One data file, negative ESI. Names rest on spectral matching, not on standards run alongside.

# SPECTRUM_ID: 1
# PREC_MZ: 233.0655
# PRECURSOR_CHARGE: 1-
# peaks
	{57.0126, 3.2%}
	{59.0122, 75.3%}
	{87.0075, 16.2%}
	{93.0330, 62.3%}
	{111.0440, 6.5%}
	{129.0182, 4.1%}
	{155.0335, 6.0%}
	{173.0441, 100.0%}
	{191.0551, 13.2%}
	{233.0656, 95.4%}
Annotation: Peaks explained: 173.0441 C7H9O5-, 93.0330 C6H5O-, 59.0122 C2H3O2-. Ion formula C9H13O7-; adduct and structure open. Class: Organooxygen compounds. RT 7.7 min. Collision energy 30.

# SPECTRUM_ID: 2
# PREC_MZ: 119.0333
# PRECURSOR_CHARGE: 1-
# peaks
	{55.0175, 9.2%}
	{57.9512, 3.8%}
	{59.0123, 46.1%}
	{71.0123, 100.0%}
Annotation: Fragment formulas: 71.0123 C3H3O2-, 59.0123 C2H3O2-, 55.0175 C3H3O-. Ion formula C4H7O4-; adduct and structure open. RT 7.8 min. Collision energy 30.

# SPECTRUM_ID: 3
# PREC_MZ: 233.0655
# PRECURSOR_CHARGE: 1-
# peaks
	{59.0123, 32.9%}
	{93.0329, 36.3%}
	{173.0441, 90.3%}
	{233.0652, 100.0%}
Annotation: Ion formula C9H13O7-; adduct and structure open. RT 7.8 min. Collision energy 30.

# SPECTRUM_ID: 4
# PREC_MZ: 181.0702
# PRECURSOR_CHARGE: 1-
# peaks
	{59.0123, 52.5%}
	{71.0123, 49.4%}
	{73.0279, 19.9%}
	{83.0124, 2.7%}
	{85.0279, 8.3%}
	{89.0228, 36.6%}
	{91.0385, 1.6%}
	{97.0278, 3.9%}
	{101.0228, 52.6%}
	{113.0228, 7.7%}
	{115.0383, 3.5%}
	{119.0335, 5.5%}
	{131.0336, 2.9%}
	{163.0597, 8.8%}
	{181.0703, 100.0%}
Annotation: Level 3: C6H14O6 | [M-H]- | Mannitol or isomer | OCC(O)C(O)C(O)C(O)CO. Belongs to Organic oxygen compounds > Organooxygen compounds. RT 7.8 min. Collision energy 30.

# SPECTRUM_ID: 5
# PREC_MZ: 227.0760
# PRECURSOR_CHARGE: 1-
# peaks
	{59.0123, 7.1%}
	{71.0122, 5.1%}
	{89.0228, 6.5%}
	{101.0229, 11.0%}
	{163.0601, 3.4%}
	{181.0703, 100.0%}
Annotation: Ion formula C7H15O8-; adduct and structure open. Class: Organooxygen compounds. RT 7.8 min. Collision energy 30.

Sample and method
Source: Homo sapiens
Instrument: Thermo Q Exactive Plus Orbitrap
Material: jejunum lumen supernatant
Time: time point 4
Method: HILIC, negative mode
Sample metadata: factor: Time point 4
Dataset: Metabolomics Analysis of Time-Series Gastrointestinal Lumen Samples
